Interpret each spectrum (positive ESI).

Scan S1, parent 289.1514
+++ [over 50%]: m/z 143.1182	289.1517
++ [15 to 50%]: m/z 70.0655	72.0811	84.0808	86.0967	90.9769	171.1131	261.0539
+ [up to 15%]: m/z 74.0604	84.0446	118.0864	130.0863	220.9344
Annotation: C14H22N2NaO3+; most likely C14H22N2O3 as [M+Na]+. No structure assigned. Class: Phenols. Another ion of the same compound would help confirm this. tR 0.9 min.
Peaks:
  70.0655 C4H8N+
  72.0811 C4H10N+
  74.0604 C3H8NO+
  84.0446 C4H6NO+
  84.0808 C5H10N+
  86.0967 C5H12N+
  118.0864 C5H12NO2+ (C9H10NNaO lost)
  130.0863 C6H12NO2+ (C8H10NNaO lost)
  143.1182 C7H15N2O+ (C7H7NaO2 lost)
  171.1131 C8H15N2O2+ (C6H7NaO lost)
  289.1517 precursor

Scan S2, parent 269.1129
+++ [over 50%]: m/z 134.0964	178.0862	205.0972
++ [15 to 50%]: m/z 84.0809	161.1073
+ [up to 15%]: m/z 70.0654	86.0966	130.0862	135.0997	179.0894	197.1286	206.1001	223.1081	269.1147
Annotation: C12H17N2O5+; most likely C12H16N2O5 as [M+H]+. No structure assigned. Class: Carboxylic acids and derivatives. tR 1.7 min.
Peaks:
  70.0654 C4H8N+ (C8H9NO5 lost)
  84.0809 C5H10N+ (C7H7NO5 lost)
  86.0966 C5H12N+ (C7H5NO5 lost)
  130.0862 C6H12NO2+ (C6H5NO3 lost)
  134.0964 C9H12N+ (C3H5NO5 lost)
  161.1073 C10H13N2+ (C2H4O5 lost)
  178.0862 C10H12NO2+ (C2H5NO3 lost)
  197.1286 C10H17N2O2+ (C2O3 lost)
  205.0972 C11H13N2O2+ (CH2O2 + H2O lost)
  223.1081 C11H15N2O3+ (CH2O2 lost)
  269.1147 precursor
Ranked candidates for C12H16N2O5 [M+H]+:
  NC(CCCCn1c(C=O)ccc1C(=O)O)C(=O)O (in silico): 0.18
  not listed: 0.82

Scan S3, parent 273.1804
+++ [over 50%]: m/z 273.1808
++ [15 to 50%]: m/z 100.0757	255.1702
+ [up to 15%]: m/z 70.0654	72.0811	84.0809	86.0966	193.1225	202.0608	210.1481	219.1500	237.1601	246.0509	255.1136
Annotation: Tentative composition C13H25N2O4+. tR 2.0 min.
Peaks:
  70.0654 C4H8N+
  72.0811 C4H10N+
  84.0809 C5H10N+ (C8H15NO4 lost)
  86.0966 C5H12N+ (C8H13NO4 lost)
  100.0757 C5H10NO+ (C8H15NO3 lost)
  193.1225 C12H17O2+ (CH8N2O2 lost)
  210.1481 C12H20NO2+ (CH5NO2 lost)
  219.1500 C13H19N2O+ (3 H2O lost)
  237.1601 C13H21N2O2+ (2 H2O lost)
  255.1702 C13H23N2O3+ (H2O lost)
  273.1808 precursor

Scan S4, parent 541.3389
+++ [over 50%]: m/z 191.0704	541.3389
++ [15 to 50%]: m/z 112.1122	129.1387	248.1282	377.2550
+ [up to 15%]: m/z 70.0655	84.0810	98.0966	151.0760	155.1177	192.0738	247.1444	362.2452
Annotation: C30H45N4O5+; most likely C30H44N4O5 as [M+H]+. No structure assigned. tR 2.0 min.
Peaks:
  70.0655 C4H8N+
  84.0810 C5H10N+
  98.0966 C6H12N+
  112.1122 C7H14N+
  129.1387 C7H17N2+
  151.0760 C9H11O2+
  155.1177 C8H15N2O+
  191.0704 C11H11O3+
  247.1444 C14H19N2O2+
  248.1282 C14H18NO3+
  362.2452 C20H32N3O3+ (C10H13NO2 lost)
  377.2550 C20H33N4O3+ (C10H12O2 lost)
  541.3389 precursor

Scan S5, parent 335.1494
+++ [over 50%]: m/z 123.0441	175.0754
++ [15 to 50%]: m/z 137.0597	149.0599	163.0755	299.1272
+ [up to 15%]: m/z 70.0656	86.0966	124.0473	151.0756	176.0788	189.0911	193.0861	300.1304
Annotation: C18H23O6+; most likely C18H22O6 as [M+H]+. No structure assigned. tR 2.0 min.
Peaks:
  123.0441 C7H7O2+
  137.0597 C8H9O2+ (C10H14O4 lost)
  149.0599 C9H9O2+ (C9H14O4 lost)
  151.0756 C9H11O2+ (C9H12O4 lost)
  163.0755 C10H11O2+ (C8H12O4 lost)
  175.0754 C11H11O2+ (C7H12O4 lost)
  189.0911 C12H13O2+ (C6H10O4 lost)
  193.0861 C11H13O3+ (C7H10O3 lost)
  299.1272 C18H19O4+ (2 H2O lost)

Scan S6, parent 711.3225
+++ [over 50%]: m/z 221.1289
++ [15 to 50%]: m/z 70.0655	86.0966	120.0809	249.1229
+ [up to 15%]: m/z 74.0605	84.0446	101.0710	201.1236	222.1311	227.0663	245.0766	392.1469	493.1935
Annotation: C31H47N6O13+; most likely C31H46N6O13 as [M+H]+. No structure assigned. Class: Carboxylic acids and derivatives. tR 2.1 min.
Peaks:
  70.0655 C4H8N+
  74.0605 C3H8NO+
  84.0446 C4H6NO+
  86.0966 C5H12N+
  101.0710 C4H9N2O+
  120.0809 C8H10N+
  201.1236 C9H17N2O3+
  221.1289 C12H17N2O2+
  249.1229 C13H17N2O3+
  392.1469 C18H22N3O7+

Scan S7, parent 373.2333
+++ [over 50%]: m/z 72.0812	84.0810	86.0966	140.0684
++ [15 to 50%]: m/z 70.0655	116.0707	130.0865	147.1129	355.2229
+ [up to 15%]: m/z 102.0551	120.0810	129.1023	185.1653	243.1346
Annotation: C18H33N2O6+; most likely C18H32N2O6 as [M+H]+. No structure assigned. Class: Carboxylic acids and derivatives. tR 2.4 min.
Peaks:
  70.0655 C4H8N+
  72.0812 C4H10N+
  84.0810 C5H10N+
  86.0966 C5H12N+
  102.0551 C4H8NO2+
  116.0707 C5H10NO2+
  120.0810 C8H10N+
  129.1023 C6H13N2O+
  130.0865 C6H12NO2+
  147.1129 C6H15N2O2+
  185.1653 C10H21N2O+ (C8H12O5 lost)
  243.1346 C11H19N2O4+ (C7H14O2 lost)
  355.2229 C18H31N2O5+ (H2O lost)

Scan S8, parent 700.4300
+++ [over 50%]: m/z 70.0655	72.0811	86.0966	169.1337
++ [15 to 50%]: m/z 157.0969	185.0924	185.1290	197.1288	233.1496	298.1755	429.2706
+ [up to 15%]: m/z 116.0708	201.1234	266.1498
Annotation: C32H58N7O10+; most likely C32H57N7O10 as [M+H]+. No structure assigned. tR 2.7 min.
Peaks:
  70.0655 C4H8N+
  72.0811 C4H10N+
  86.0966 C5H12N+
  116.0708 C5H10NO2+
  157.0969 C7H13N2O2+
  169.1337 C9H17N2O+
  185.0924 C8H13N2O3+
  185.1290 C9H17N2O2+
  197.1288 C10H17N2O2+
  201.1234 C9H17N2O3+
  266.1498 C13H20N3O3+
  298.1755 C14H24N3O4+

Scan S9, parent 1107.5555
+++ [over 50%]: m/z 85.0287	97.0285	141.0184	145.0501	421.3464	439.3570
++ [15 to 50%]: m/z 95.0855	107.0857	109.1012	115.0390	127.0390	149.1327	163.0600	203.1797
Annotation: [M+H]+ of C53H86O24; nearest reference C12=CCC3C4(C)CCC(OC5OC(C(=O)O)C(O)C(O)C5OC5OC(CO)C(O)C(O)C5O)C(C)(CO)C4CCC3(C)C1(C)CCC1(C)C2CC(C)(C)C(O)C1OC1OCC(O)C(OC2OC(CO)C(O)C(O)C2O)C1O, or a close isomer. Class: Prenol lipids. tR 3.0 min.
Peaks:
  85.0287 C4H5O2+
  95.0855 C7H11+
  97.0285 C5H5O2+
  109.1012 C8H13+
  115.0390 C5H7O3+
  127.0390 C6H7O3+
  141.0184 C6H5O4+
  145.0501 C6H9O4+
  149.1327 C11H17+
  163.0600 C6H11O5+
  203.1797 C15H23+
  421.3464 C30H45O+
  439.3570 C30H47O2+

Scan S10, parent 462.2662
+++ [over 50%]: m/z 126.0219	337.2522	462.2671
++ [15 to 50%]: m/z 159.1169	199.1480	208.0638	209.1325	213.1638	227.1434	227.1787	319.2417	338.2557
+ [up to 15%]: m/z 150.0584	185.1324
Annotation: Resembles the [M+H-2H2O]+ spectrum of Taurodeoxycholic acid (CC(CCC(=O)NCCS(=O)(=O)O)C1CCC2C3CCC4CC(O)CCC4(C)C3CC(O)C12C, m/z 464.2829); the precursor differs by -H2. That gives C26H40NO4S+. Treat the relationship as a lead only. tR 3.1 min.
Peaks:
  126.0219 C2H8NO3S+
  159.1169 C12H15+
  185.1324 C14H17+
  199.1480 C15H19+
  208.0638 C7H14NO4S+
  209.1325 C16H17+
  213.1638 C16H21+
  227.1434 C16H19O+
  227.1787 C17H23+
  319.2417 C24H31+ (C2H9NO4S lost)
  337.2522 C24H33O+ (C2H7NO3S lost)
  462.2671 precursor

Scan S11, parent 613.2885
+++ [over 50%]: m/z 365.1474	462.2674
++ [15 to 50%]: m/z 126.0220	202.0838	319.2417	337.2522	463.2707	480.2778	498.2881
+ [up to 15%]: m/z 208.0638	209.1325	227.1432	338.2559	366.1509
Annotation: Unassigned. tR 3.2 min.

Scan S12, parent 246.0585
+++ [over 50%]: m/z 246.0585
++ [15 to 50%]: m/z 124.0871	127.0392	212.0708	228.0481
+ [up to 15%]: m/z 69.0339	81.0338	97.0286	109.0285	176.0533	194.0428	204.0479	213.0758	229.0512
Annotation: C13H12NO2S+; most likely C13H11NO2S as [M+H]+. No structure assigned. tR 3.3 min.
Peaks:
  69.0339 C4H5O+ (C9H7NOS lost)
  81.0338 C5H5O+ (C8H7NOS lost)
  97.0286 C5H5O2+ (C8H7NS lost)
  109.0285 C6H5O2+ (C7H7NS lost)
  176.0533 C10H10NS+ (C3H2O2 lost)
  204.0479 C11H10NOS+ (C2H2O lost)
  212.0708 C13H10NO2+ (H2S lost)
  228.0481 C13H10NOS+ (H2O lost)
  246.0585 precursor

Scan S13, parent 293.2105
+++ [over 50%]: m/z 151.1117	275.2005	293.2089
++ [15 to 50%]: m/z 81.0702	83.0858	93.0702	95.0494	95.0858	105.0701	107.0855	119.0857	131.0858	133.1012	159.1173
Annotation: Unassigned. tR 3.6 min.

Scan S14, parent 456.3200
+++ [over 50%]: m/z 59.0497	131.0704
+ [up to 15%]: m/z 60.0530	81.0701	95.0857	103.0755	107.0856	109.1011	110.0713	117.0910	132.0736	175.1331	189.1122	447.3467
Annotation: Unassigned. tR 3.7 min.

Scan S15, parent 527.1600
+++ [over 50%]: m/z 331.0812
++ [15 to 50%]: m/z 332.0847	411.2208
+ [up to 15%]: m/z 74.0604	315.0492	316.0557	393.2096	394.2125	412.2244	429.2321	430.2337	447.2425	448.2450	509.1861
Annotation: No confident match or formula. tR 3.7 min.

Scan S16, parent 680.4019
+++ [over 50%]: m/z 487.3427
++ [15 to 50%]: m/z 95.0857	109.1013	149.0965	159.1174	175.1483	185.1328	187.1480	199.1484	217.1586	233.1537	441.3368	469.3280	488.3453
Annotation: C36H58NO11+; most likely C36H54O11 as [M+NH4]+. No structure assigned. tR 3.9 min.
Peaks:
  95.0857 C7H11+
  109.1013 C8H13+
  149.0965 C10H13O+
  159.1174 C12H15+
  175.1483 C13H19+
  185.1328 C14H17+
  187.1480 C14H19+
  199.1484 C15H19+
  217.1586 C15H21O+
  233.1537 C15H21O2+
  441.3368 C29H45O3+
  487.3427 C30H47O5+ (C6H11NO6 lost)

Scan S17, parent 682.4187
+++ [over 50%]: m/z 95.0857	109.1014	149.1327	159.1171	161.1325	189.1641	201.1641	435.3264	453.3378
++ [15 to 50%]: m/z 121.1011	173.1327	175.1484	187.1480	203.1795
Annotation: Ion formula C36H60NO11+; adduct and structure open. tR 4.0 min.
Peaks:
  95.0857 C7H11+
  109.1014 C8H13+
  121.1011 C9H13+
  149.1327 C11H17+
  159.1171 C12H15+
  161.1325 C12H17+
  173.1327 C13H17+
  175.1484 C13H19+
  187.1480 C14H19+
  189.1641 C14H21+
  201.1641 C15H21+
  203.1795 C15H23+
  453.3378 C30H45O3+

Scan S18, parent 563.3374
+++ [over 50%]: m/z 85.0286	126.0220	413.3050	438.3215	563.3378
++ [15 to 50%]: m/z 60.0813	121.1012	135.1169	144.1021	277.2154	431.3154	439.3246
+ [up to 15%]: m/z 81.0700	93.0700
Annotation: C27H51N2O8S+; most likely C27H50N2O8S as [M+H]+. No structure assigned. tR 4.0 min.
Peaks:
  60.0813 C3H10N+
  81.0700 C6H9+
  85.0286 C4H5O2+
  93.0700 C7H9+
  121.1012 C9H13+
  126.0220 C2H8NO3S+
  135.1169 C10H15+
  144.1021 C7H14NO2+
  277.2154 C18H29O2+
  438.3215 C25H44NO5+ (C2H7NO3S lost)
  563.3378 precursor
Ranked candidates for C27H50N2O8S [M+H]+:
  C[N+](C)(C)CC(CC(=O)[O-])OC(=O)CCCCCCCC=CCCCCCCCC(=O)NCCS(=O)(=O)O (in silico): 0.19
  not listed: 0.81

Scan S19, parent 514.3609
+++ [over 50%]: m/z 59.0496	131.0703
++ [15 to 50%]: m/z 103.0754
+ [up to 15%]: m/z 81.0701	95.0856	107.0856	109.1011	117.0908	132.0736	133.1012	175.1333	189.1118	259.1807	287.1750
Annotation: C24H52NO10+; most likely C24H48O10 as [M+NH4]+. No structure assigned. tR 4.1 min.
Peaks:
  59.0496 C3H7O+
  81.0701 C6H9+
  95.0856 C7H11+
  103.0754 C5H11O2+
  109.1011 C8H13+
  117.0908 C6H13O2+
  131.0703 C6H11O3+
  175.1333 C9H19O3+
  189.1118 C9H17O4+
Ranked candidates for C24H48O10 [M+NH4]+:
  CC(O)COC(C)COC(C)COC(C)COC(C)COC(C)COC(C)COC(C)C(=O)O (in silico): 0.16
  CC(O)COC(C)COC(C)COC(C)C(=O)OC(C)COC(C)COC(C)COC(C)CO: 0.08
  CC(O)COC(C)COC(C)COC(C)COC(C)COC(C)COC(C)COCCC(=O)O: 0.04
  not listed: 0.72

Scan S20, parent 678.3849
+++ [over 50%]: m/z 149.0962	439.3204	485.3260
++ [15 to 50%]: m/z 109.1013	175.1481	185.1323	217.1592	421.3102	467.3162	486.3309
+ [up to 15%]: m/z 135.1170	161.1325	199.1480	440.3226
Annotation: Ion formula C36H56NO11+; adduct and structure open. tR 4.1 min.
Peaks:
  109.1013 C8H13+
  135.1170 C10H15+
  149.0962 C10H13O+
  161.1325 C12H17+
  175.1481 C13H19+
  185.1323 C14H17+
  199.1480 C15H19+
  217.1592 C15H21O+
  421.3102 C29H41O2+
  439.3204 C29H43O3+
  467.3162 C30H43O4+
  485.3260 C30H45O5+ (C6H11NO6 lost)

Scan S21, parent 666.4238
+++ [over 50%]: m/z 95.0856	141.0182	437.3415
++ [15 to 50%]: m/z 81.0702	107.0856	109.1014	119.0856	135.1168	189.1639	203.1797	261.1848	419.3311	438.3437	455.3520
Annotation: Ion formula C36H60NO10+; adduct and structure open. Class: Prenol lipids. tR 4.1 min.
Peaks:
  81.0702 C6H9+
  95.0856 C7H11+
  107.0856 C8H11+
  109.1014 C8H13+
  119.0856 C9H11+
  135.1168 C10H15+
  141.0182 C6H5O4+
  189.1639 C14H21+
  203.1797 C15H23+
  261.1848 C17H25O2+
  437.3415 C30H45O2+
  455.3520 C30H47O3+

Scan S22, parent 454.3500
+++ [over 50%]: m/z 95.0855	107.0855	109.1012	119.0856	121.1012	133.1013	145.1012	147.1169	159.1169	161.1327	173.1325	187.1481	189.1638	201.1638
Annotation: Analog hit: a known compound | CCC1C(O)C2C(CC(O)C3(C)C(C(C)CC(C)C(=O)O)CCC23)C2(C)CCC(O)CC12 | [M+NH4]+ | delta -14.0157 | -CH2. Likely C26H44O5, observed as [M+NH4]+. The link is tentative. tR 4.3 min.
Peaks:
  95.0855 C7H11+
  107.0855 C8H11+
  109.1012 C8H13+
  119.0856 C9H11+
  121.1012 C9H13+
  133.1013 C10H13+
  145.1012 C11H13+
  147.1169 C11H15+
  159.1169 C12H15+
  161.1327 C12H17+
  173.1325 C13H17+
  187.1481 C14H19+
  189.1638 C14H21+
  201.1638 C15H21+

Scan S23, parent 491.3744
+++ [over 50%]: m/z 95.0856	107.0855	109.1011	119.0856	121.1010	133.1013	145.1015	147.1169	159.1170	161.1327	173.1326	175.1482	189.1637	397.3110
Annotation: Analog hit: Panaxatriol | CC1(C)CCCC(C)(C2CCC3(C)C2C(O)CC2C4(C)CCC(O)C(C)(C)C4C(O)CC23C)O1 | [M+H-H2O]+ | delta +31.9898 | +O2. That gives C30H51O5+. Treat the relationship as a lead only. tR 4.4 min.
Peaks:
  95.0856 C7H11+
  107.0855 C8H11+
  109.1011 C8H13+
  119.0856 C9H11+
  121.1010 C9H13+
  133.1013 C10H13+
  145.1015 C11H13+
  147.1169 C11H15+
  159.1170 C12H15+
  161.1327 C12H17+
  173.1326 C13H17+
  175.1482 C13H19+
  189.1637 C14H21+

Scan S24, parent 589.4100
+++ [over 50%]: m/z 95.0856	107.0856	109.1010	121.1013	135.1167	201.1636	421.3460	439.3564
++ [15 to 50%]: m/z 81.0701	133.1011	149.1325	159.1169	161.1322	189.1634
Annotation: Ion formula C35H57O7+; adduct and structure open. Class: Prenol lipids. tR 4.5 min.
Peaks:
  81.0701 C6H9+
  95.0856 C7H11+
  107.0856 C8H11+
  109.1010 C8H13+
  121.1013 C9H13+
  133.1011 C10H13+
  135.1167 C10H15+
  149.1325 C11H17+
  159.1169 C12H15+
  161.1322 C12H17+
  189.1634 C14H21+
  201.1636 C15H21+
  421.3460 C30H45O+ (C5H12O6 lost)
  439.3564 C30H47O2+ (C5H10O5 lost)

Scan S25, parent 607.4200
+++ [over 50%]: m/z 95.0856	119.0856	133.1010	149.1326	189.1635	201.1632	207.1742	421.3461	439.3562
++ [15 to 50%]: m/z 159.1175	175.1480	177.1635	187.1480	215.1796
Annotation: C35H59O8+; most likely C35H58O8 as [M+H]+. No structure assigned. tR 4.5 min.
Peaks:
  95.0856 C7H11+
  119.0856 C9H11+
  133.1010 C10H13+
  149.1326 C11H17+
  159.1175 C12H15+
  175.1480 C13H19+
  177.1635 C13H21+
  187.1480 C14H19+
  189.1635 C14H21+
  201.1632 C15H21+
  207.1742 C14H23O+
  215.1796 C16H23+
  439.3562 C30H47O2+ (C5H12O6 lost)
Ranked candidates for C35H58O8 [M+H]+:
  CC1(C)CC2C3=CCC4C5(C)CCC(O)C(C)(CO)C5CCC4(C)C3(C)CCC2(C)C(OC2OCC(O)C(O)C2O)C1O: 0.13
  CC1(C)CC2C3=CCC4C5(C)CCC(O)C(C)(CO)C5CCC4(C)C3(C)CCC2(C)C(O)C1OC1OCC(O)C(O)C1O: 0.05
  not listed: 0.82

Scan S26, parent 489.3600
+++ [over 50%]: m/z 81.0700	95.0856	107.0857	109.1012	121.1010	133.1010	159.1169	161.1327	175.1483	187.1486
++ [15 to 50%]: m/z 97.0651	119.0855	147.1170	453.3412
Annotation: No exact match. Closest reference: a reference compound, CC(C(O)C=CC(C)(C)O)C1CCC2(C)C3C(=O)C=C4C(CCC(O)C4(C)C)C3(C)CCC12C ([M+H]+ 473.3625), shifted by +15.9949 (+O). Ion C30H49O5+, neutral C30H48O5. Reads as an extra oxygen (hydroxylated or oxidized form). The link is tentative. tR 4.8 min.
Peaks:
  81.0700 C6H9+
  95.0856 C7H11+
  97.0651 C6H9O+
  107.0857 C8H11+
  109.1012 C8H13+
  119.0855 C9H11+
  121.1010 C9H13+
  133.1010 C10H13+
  147.1170 C11H15+
  159.1169 C12H15+
  161.1327 C12H17+
  175.1483 C13H19+
  187.1486 C14H19+

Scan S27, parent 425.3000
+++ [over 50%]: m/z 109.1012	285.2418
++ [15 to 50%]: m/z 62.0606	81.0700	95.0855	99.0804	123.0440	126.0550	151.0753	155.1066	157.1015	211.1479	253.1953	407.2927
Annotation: C23H41N2O5+ fits the precursor and fragments; [M+H]+ of C23H40N2O5. Structure not assigned. tR 4.8 min.
Peaks:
  62.0606 C2H8NO+
  81.0700 C6H9+
  95.0855 C7H11+
  99.0804 C6H11O+
  109.1012 C8H13+
  123.0440 C7H7O2+
  126.0550 C6H8NO2+
  151.0753 C9H11O2+
  155.1066 C9H15O2+
  157.1015 C12H13+
  211.1479 C16H19+
  285.2418 C17H33O3+ (C6H8N2O2 lost)
  407.2927 C23H39N2O4+ (H2O lost)

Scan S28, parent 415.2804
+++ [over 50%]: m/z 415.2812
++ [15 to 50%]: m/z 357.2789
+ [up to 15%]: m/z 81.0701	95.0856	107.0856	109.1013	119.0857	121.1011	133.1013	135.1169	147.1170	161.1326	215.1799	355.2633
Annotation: Ion formula C24H40NaO4+; adduct and structure open. Class: Steroids and steroid derivatives. tR 5.0 min.
Peaks:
  81.0701 C6H9+
  95.0856 C7H11+
  107.0856 C8H11+
  109.1013 C8H13+
  119.0857 C9H11+
  121.1011 C9H13+
  133.1013 C10H13+
  135.1169 C10H15+
  147.1170 C11H15+
  161.1326 C12H17+
  215.1799 C16H23+
  415.2812 precursor

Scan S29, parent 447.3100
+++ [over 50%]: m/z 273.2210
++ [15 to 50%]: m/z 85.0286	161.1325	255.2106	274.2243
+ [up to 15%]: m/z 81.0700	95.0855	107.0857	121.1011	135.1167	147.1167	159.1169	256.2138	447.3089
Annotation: C27H43O5+; most likely C27H42O5 as [M+H]+. No structure assigned. tR 5.2 min.
Peaks:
  81.0700 C6H9+
  85.0286 C4H5O2+
  95.0855 C7H11+
  107.0857 C8H11+
  121.1011 C9H13+
  135.1167 C10H15+
  147.1167 C11H15+
  159.1169 C12H15+
  161.1325 C12H17+
  255.2106 C19H27+ (C8H16O5 lost)
  273.2210 C19H29O+ (C8H14O4 lost)
  447.3089 precursor
Ranked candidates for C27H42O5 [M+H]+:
  CC1COC2(OC3CC4C5CCC6CC(O)CCC6(C)C5CCC4(C)C3C2C)C(O)C1=O: 0.30
  CC1C2C(CC3C4CCC5CC(O)CCC5(C)C4CCC32C)OC12CCC(C(=O)O)CO2 (in silico): 0.04
  not listed: 0.66

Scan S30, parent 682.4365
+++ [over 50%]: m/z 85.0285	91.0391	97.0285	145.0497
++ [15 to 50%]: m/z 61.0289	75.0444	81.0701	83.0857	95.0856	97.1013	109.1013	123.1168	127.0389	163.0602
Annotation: C33H64NO13+; most likely C33H60O13 as [M+NH4]+. No structure assigned. tR 5.3 min.
Peaks:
  61.0289 C2H5O2+
  75.0444 C3H7O2+
  81.0701 C6H9+
  83.0857 C6H11+
  85.0285 C4H5O2+
  91.0391 C3H7O3+
  95.0856 C7H11+
  97.0285 C5H5O2+
  97.1013 C7H13+
  109.1013 C8H13+
  123.1168 C9H15+
  127.0389 C6H7O3+
  145.0497 C6H9O4+
  163.0602 C6H11O5+

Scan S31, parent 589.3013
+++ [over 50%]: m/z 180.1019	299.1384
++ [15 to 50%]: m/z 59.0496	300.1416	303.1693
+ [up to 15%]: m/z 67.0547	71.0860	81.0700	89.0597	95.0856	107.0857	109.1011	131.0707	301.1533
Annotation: C33H41N4O6+; most likely C33H40N4O6 as [M+H]+. No structure assigned. Class: Tetrapyrroles and derivatives. tR 5.3 min.
Peaks:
  59.0496 C3H7O+
  67.0547 C5H7+
  71.0860 C5H11+
  81.0700 C6H9+
  95.0856 C7H11+
  107.0857 C8H11+
  109.1011 C8H13+
  131.0707 C6H11O3+
  180.1019 C10H14NO2+
  299.1384 C17H19N2O3+
  301.1533 C17H21N2O3+
  303.1693 C17H23N2O3+

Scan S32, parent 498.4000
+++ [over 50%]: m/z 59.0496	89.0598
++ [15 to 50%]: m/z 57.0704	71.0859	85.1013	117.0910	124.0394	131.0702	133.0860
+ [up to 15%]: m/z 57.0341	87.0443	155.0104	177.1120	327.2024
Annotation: Ion formula C25H56NO8+; adduct and structure open. tR 5.4 min.
Peaks:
  57.0341 C3H5O+
  57.0704 C4H9+
  59.0496 C3H7O+
  71.0859 C5H11+
  85.1013 C6H13+
  87.0443 C4H7O2+
  89.0598 C4H9O2+
  117.0910 C6H13O2+
  131.0702 C6H11O3+
  133.0860 C6H13O3+
  177.1120 C8H17O4+
  327.2024 C14H31O8+ (C11H25N lost)

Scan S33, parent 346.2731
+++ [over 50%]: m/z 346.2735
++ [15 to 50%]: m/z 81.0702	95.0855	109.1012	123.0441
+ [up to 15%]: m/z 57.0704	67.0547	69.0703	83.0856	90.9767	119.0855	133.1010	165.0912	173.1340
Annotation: Ion formula C22H36NO2+; adduct and structure open. tR 5.4 min.
Peaks:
  57.0704 C4H9+
  67.0547 C5H7+
  69.0703 C5H9+
  81.0702 C6H9+
  83.0856 C6H11+
  95.0855 C7H11+
  109.1012 C8H13+
  119.0855 C9H11+
  123.0441 C7H7O2+
  133.1010 C10H13+
  165.0912 C10H13O2+ (C12H23N lost)
  346.2735 precursor

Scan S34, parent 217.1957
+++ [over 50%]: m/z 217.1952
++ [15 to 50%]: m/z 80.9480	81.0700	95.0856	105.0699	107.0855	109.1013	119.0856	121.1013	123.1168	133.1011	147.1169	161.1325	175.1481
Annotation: Ion formula C16H25+; adduct and structure open. tR 5.5 min.
Peaks:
  81.0700 C6H9+ (C10H16 lost)
  95.0856 C7H11+ (C9H14 lost)
  105.0699 C8H9+ (C8H16 lost)
  107.0855 C8H11+ (C8H14 lost)
  109.1013 C8H13+ (C8H12 lost)
  119.0856 C9H11+ (C7H14 lost)
  121.1013 C9H13+ (C7H12 lost)
  123.1168 C9H15+ (C7H10 lost)
  133.1011 C10H13+ (C6H12 lost)
  147.1169 C11H15+ (C5H10 lost)
  161.1325 C12H17+ (C4H8 lost)
  175.1481 C13H19+ (C3H6 lost)
  217.1952 precursor

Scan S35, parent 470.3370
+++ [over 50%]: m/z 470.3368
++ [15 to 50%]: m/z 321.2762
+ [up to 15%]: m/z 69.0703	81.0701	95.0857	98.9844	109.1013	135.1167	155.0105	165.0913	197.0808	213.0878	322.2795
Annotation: Unassigned. tR 5.6 min.

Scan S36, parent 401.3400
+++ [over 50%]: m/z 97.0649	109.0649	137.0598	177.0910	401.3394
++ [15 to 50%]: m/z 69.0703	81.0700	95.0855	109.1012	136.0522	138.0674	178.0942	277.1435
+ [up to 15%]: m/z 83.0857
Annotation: Ion formula C27H45O2+; adduct and structure open. tR 5.7 min.
Peaks:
  69.0703 C5H9+
  81.0700 C6H9+
  83.0857 C6H11+
  95.0855 C7H11+
  97.0649 C6H9O+
  109.0649 C7H9O+
  109.1012 C8H13+
  136.0522 C8H8O2+•
  137.0598 C8H9O2+
  138.0674 C8H10O2+•
  177.0910 C11H13O2+
  401.3394 precursor

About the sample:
Sample origin: Mus musculus
Acquired on: Q Exactive
Preparation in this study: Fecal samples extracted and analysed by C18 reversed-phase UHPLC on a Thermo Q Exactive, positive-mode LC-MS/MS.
Treatment: control (no sleep disruption)
Latitude and longitude as deposited: 42.06 N, 87.67 W
Time: day 2 of sleep disruption
Strain: C57BL/6N
Medium: regular chow diet
Material: feces
Method: C18 RP UHPLC, Q Exactive, positive mode
Project: ONR MouseStudy
Keywords: Sleep Disruption
